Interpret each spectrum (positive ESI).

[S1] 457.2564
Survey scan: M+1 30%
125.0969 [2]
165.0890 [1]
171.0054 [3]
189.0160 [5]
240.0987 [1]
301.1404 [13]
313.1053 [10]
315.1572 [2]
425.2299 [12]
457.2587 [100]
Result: Likely formula C25H38O6 ([M+Na]+, ion C25H38NaO6+). (p = 0.95). Elutes at 967 s. CE 32.
Fragment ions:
  125.0969 = C8H13O+
  165.0890 = C8H14NaO2+
  189.0160 = C8H6NaO4+
  240.0987 = C12H16O5+•
  301.1404 = C16H22NaO4+
  313.1053 = C16H18NaO5+
  315.1572 = C17H24NaO4+
  425.2299 = C24H34NaO5+ (CH4O lost)
  457.2587 = C25H38NaO6+ precursor

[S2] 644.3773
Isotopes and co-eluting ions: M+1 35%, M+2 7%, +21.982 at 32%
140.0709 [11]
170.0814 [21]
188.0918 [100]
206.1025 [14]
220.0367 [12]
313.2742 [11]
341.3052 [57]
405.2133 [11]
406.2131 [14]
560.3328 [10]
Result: Likely formula C29H58NO12P ([M+H]+, ion C29H59NO12P+). Likely class: Glycerophospholipids. (p = 0.94). Elutes at 969 s. CE 32.
Fragment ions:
  140.0709 = C7H10NO2+
  170.0814 = C8H12NO3+
  188.0918 = C8H14NO4+
  206.1025 = C8H16NO5+
  220.0367 = C7H11NO5P+
  313.2742 = C19H37O3+
  341.3052 = C21H41O3+
  405.2133 = C19H33O9+
Chance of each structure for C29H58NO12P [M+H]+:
  CCCCCCCCCCCCCCCCCC(=O)OCC(O)COP(=O)(O)OCCNCC1(O)OCC(O)C(O)C1O 9%
  CCCCCCCCCCCCCCCCCC(=O)OC(CO)COP(=O)(O)OCCNCC1(O)OCC(O)C(O)C1O 4%
  other 87%

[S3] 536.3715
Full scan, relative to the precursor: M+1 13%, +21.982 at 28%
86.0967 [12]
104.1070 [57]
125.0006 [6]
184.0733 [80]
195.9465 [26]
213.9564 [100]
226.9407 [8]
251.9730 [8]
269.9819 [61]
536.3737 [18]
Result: Fragments are those of a lysophosphatidylcholine. Mass fits LPC 19:1, C27H54NO7P, as [M+H]+. Double-bond position and branching are not determined. Elutes at 968 s. CE 32.
Fragment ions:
  86.0967 = C5H12N+
  104.1070 = C5H14NO+
  125.0006 = C2H6O4P+
  184.0733 = C5H15NO4P+
  536.3737 = C27H55NO7P+ precursor

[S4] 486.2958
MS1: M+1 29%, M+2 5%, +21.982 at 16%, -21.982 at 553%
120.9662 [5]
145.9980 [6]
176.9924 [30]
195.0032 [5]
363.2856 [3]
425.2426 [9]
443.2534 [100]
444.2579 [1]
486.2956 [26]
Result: [M+Na]+ of LPE O-18:2, C23H46NO6P. (p = 0.90). Elutes at 966 s. CE 32.
Fragment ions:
  145.9980 = C2H6NNaO3P+
  176.9924 = C3H7NaO5P+
  195.0032 = C3H9NaO6P+
  425.2426 = C21H39NaO5P+ (C2H7NO lost)
  443.2534 = C21H41NaO6P+ (C2H5N lost)
  486.2956 = C23H46NNaO6P+ precursor

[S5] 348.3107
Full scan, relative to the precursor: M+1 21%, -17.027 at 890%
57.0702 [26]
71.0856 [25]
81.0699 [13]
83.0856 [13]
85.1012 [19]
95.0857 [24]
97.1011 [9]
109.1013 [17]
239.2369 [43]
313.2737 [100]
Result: [M+NH4]+ of C19H38O4. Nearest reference: MG 16:0; the fit is partial. (monoacylglycerol). Elutes at 969 s. CE 32.
Fragment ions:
  71.0856 = C5H11+
  81.0699 = C6H9+
  83.0856 = C6H11+
  85.1012 = C6H13+
  95.0857 = C7H11+
  97.1011 = C7H13+
  109.1013 = C8H13+
  239.2369 = C16H31O+
  313.2737 = C19H37O3+ (H2O + NH3 lost)

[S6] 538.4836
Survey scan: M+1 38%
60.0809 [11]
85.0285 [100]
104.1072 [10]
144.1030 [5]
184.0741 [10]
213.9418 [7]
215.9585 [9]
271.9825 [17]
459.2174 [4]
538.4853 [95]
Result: Ion formula C33H64NO4+; adduct and structure open. Likely class: Fatty Acyls. (p = 0.98). Elutes at 967 s. CE 32.
Fragment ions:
  60.0809 = C3H10N+
  85.0285 = C4H5O2+
  104.1072 = C5H14NO+
  144.1030 = C7H14NO2+
  538.4853 = C33H64NO4+ precursor

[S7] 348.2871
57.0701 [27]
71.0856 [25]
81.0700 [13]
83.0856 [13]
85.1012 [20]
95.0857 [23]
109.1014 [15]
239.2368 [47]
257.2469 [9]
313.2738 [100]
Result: Ion formula C20H39NNaO2+; adduct and structure open. Another ion of the same compound would help confirm this. (p = 0.92). Elutes at 969 s. CE 32.
Fragment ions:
  57.0701 = C4H9+
  71.0856 = C5H11+
  81.0700 = C6H9+
  83.0856 = C6H11+
  85.1012 = C6H13+
  95.0857 = C7H11+
  109.1014 = C8H13+
  239.2368 = C16H31O+
  257.2469 = C16H33O2+ (C4H6NNa lost)

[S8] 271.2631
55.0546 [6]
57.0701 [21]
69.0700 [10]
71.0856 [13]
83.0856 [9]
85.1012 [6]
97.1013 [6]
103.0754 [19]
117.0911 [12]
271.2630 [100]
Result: Likely formula C17H34O2 ([M+H]+, ion C17H35O2+). Likely class: Fatty Acyls. (p = 0.99). Elutes at 970 s. CE 32.
Fragment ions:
  55.0546 = C4H7+
  57.0701 = C4H9+
  69.0700 = C5H9+
  71.0856 = C5H11+
  83.0856 = C6H11+
  85.1012 = C6H13+
  97.1013 = C7H13+
  103.0754 = C5H11O2+
  117.0911 = C6H13O2+
  271.2630 = C17H35O2+ precursor
Chance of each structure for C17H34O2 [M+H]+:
  Methyl hexadecanoate, CCCCCCCCCCCCCCCC(=O)OC 38%
  other 62%

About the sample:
Sample origin: Homo sapiens
MS platform: Thermo Q Exactive HF-X Orbitrap
Material: seminal plasma
Clinical group: low semen quality
Birth outcome: Not-live birth
Run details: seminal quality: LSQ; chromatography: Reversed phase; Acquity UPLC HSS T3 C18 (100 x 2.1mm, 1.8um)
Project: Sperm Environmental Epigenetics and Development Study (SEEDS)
